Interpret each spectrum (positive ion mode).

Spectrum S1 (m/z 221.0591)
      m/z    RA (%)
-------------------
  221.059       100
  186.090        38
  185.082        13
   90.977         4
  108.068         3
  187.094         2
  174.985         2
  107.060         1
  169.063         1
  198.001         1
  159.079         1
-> C10H10ClN4+; most likely C10H9ClN4 as [M+H]+. No structure assigned. Confidence 0.97. Retention 1.2 min.
Assigned peaks: 185.082 C10H9N4+ (loss of HCl); 221.059 C10H10ClN4+ (precursor)
Structure candidates for C10H9ClN4 [M+H]+, most likely first: 4-N-(6-chloropyridazin-3-yl)benzene-1,4-diamine, Nc1ccc(Nc2ccc(Cl)nn2)cc1: 0.16; 4-N-(5-chloropyrimidin-2-yl)benzene-1,4-diamine, Nc1ccc(Nc2ncc(Cl)cn2)cc1: 0.04; Nc1ccc(Nc2nccc(Cl)n2)cc1 (in silico): 0.03; other: 0.77

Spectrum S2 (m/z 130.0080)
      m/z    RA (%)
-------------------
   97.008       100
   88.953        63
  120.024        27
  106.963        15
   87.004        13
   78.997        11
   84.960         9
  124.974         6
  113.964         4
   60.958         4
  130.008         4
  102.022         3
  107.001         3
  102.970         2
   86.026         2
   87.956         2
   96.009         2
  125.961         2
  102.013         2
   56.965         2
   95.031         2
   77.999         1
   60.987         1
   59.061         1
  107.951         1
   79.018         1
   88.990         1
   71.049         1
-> Unassigned. Retention 1.4 min.

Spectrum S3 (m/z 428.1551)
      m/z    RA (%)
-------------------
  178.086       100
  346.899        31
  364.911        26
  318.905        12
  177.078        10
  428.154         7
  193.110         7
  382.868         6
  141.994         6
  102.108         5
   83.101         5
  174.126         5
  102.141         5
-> Unknown. Retention 2.0 min.

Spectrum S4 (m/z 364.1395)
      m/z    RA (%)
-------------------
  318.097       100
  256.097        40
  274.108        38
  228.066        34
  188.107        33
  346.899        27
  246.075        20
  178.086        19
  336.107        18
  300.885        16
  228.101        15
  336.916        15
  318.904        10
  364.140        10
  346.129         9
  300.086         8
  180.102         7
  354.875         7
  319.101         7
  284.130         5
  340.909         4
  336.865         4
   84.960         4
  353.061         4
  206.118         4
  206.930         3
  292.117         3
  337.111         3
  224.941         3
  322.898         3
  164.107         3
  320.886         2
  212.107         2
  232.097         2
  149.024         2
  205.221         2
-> C18H22NO7+; most likely C18H21NO7 as [M+H]+. No structure assigned. Confidence 0.91. Retention 2.5 min.
Assigned peaks: 178.086 C10H12NO2+; 180.102 C10H14NO2+; 188.107 C12H14NO+; 228.066 C13H10NO3+; 228.101 C14H14NO2+; 246.075 C13H12NO4+; 256.097 C15H14NO3+; 274.108 C15H16NO4+ (loss of C3H6O3); 284.130 C17H18NO3+ (loss of CH4O4); 300.086 C16H14NO5+ (loss of C2H8O2); 318.097 C16H16NO6+ (loss of C2H6O); 336.107 C16H18NO7+ (loss of C2H4); 346.129 C18H20NO6+ (loss of H2O); 364.140 C18H22NO7+ (precursor)

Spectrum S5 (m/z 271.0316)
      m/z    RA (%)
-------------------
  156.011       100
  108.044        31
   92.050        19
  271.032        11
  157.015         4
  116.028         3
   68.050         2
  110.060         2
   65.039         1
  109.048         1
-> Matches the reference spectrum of sulfamethizole. Formula C9H10N4O2S2, ion [M+H]+, structure Cc1nnc(NS(=O)(=O)c2ccc(N)cc2)s1. (Benzene and substituted derivatives). Retention 2.6 min.
Assigned peaks: 92.050 C6H6N+ from *c1ccc(N)cc1; 108.044 C6H6NO+; 110.060 C6H8NO+; 116.028 C3H6N3S+; 156.011 C6H6NO2S+ from *S(=O)(=O)c1ccc(N)cc1; 271.032 C9H11N4O2S2+ (precursor)

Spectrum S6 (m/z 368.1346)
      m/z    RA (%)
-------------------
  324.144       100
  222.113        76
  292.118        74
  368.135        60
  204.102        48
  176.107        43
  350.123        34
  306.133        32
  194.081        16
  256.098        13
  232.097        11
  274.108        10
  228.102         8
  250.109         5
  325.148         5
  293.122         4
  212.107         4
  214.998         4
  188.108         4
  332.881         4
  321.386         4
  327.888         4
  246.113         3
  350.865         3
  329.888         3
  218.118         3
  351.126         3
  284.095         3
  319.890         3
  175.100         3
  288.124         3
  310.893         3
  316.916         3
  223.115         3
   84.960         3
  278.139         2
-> C17H22NO8+; most likely C17H21NO8 as [M+H]+. No structure assigned. Confidence 0.91. Retention 2.7 min.
Assigned peaks: 176.107 C11H14NO+; 194.081 C10H12NO3+; 204.102 C12H14NO2+; 212.107 C14H14NO+; 222.113 C12H16NO3+; 228.102 C14H14NO2+; 232.097 C13H14NO3+; 250.109 C13H16NO4+; 256.098 C15H14NO3+; 274.108 C15H16NO4+ (loss of C2H6O4); 292.118 C15H18NO5+ (loss of C2H4O3); 306.133 C16H20NO5+ (loss of CH2O3); 324.144 C16H22NO6+ (loss of CO2); 350.123 C17H20NO7+ (loss of H2O); 368.135 C17H22NO8+ (precursor)

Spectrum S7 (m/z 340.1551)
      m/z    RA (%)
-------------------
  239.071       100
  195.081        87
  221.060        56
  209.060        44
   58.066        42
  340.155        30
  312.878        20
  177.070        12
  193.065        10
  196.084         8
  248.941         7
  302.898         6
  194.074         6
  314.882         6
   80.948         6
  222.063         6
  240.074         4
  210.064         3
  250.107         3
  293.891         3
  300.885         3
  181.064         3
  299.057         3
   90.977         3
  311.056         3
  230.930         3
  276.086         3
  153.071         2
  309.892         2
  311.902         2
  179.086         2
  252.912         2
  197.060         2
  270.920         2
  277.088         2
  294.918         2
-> Ion formula C20H22NO4+; adduct and structure open. Confidence 0.96. Retention 2.8 min.
Assigned peaks: 58.066 C3H8N+; 177.070 C14H9+; 193.065 C14H9O+; 195.081 C14H11O+; 209.060 C14H9O2+; 221.060 C15H9O2+; 239.071 C15H11O3+; 340.155 C20H22NO4+ (precursor)

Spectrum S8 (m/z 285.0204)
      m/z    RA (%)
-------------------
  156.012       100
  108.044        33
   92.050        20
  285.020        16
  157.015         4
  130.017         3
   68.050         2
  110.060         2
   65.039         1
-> Sulfachloropyridazine, C10H9ClN4O2S, [M+H]+, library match (level 2). SMILES c1cc(S(=O)(=O)Nc2ccc(Cl)nn2)ccc1N The spectrum does not separate it from Sulfaclozine (Nc1ccc(S(=O)(=O)Nc2cncc(Cl)n2)cc1). (Benzenoids > Benzene and substituted derivatives). Retention 2.9 min.
Assigned peaks: 65.039 C5H5+; 68.050 C4H6N+; 92.050 C6H6N+; 108.044 C6H6NO+; 110.060 C6H8NO+; 130.017 C4H5ClN3+; 156.012 C6H6NO2S+; 285.020 C10H10ClN4O2S+ (precursor)

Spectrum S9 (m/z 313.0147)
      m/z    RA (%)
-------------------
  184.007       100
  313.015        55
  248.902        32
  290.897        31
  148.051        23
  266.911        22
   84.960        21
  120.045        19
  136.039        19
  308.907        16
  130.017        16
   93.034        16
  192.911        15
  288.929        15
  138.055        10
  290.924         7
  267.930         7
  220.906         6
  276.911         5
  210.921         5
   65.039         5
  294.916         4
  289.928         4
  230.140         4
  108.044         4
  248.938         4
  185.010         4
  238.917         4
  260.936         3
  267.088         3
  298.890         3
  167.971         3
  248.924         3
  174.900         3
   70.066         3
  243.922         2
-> C11H10ClN4O3S+; most likely C11H9ClN4O3S as [M+H]+. No structure assigned. Likely class: Benzene and substituted derivatives. Confidence 0.98. Retention 3.0 min.
Assigned peaks: 65.039 C5H5+; 93.034 C6H5O+; 108.044 C6H6NO+; 120.045 C7H6NO+; 130.017 C4H5ClN3+; 136.039 C7H6NO2+; 138.055 C7H8NO2+; 148.051 C7H6N3O+; 184.007 C7H6NO3S+; 313.015 C11H10ClN4O3S+ (precursor)
Structure candidates for C11H9ClN4O3S [M+H]+, most likely first: N-[4-[(6-chloropyridazin-3-yl)sulfamoyl]phenyl]formamide, O=CNc1ccc(S(=O)(=O)Nc2ccc(Cl)nn2)cc1 (in silico): 0.11; other: 0.89

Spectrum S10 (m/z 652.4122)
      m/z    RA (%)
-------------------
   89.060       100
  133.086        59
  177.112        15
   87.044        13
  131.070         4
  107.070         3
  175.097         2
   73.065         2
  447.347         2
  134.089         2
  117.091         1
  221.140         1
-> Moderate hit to HO-PEG14-OH, OCCOCCOCCOCCOCCOCCOCCOCCOCCOCCOCCOCCOCCOCCO; C28H58O15 as [M+NH4]+. The formula is firmer than the structure. Retention 3.2 min.
Assigned peaks: 73.065 C4H9O+; 87.044 C4H7O2+; 89.060 C4H9O2+; 117.091 C6H13O2+; 131.070 C6H11O3+; 133.086 C6H13O3+; 175.097 C8H15O4+; 177.112 C8H17O4+; 221.140 C10H21O5+

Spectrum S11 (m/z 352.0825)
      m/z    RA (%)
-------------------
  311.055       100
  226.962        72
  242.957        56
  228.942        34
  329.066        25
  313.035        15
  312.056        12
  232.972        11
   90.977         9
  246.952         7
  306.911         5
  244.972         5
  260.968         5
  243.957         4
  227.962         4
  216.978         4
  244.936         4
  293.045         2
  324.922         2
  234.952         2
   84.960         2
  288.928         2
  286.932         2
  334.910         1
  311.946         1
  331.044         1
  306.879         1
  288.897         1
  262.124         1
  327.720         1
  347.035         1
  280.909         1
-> Unassigned. Retention 3.3 min.

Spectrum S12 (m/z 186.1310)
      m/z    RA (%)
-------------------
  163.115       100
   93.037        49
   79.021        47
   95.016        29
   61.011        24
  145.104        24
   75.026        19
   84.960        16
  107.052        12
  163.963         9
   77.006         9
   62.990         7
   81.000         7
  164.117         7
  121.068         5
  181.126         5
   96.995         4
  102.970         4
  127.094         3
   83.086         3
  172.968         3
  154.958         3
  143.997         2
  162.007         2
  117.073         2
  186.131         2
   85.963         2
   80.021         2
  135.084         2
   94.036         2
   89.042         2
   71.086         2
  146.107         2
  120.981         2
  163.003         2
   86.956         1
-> Not annotated. Retention 3.6 min.

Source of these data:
Acquired on: Q Exactive
Study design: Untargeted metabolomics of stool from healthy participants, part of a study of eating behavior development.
Run type: standard
Method: C18 RP-UHPLC, Q Exactive, positive mode
Title: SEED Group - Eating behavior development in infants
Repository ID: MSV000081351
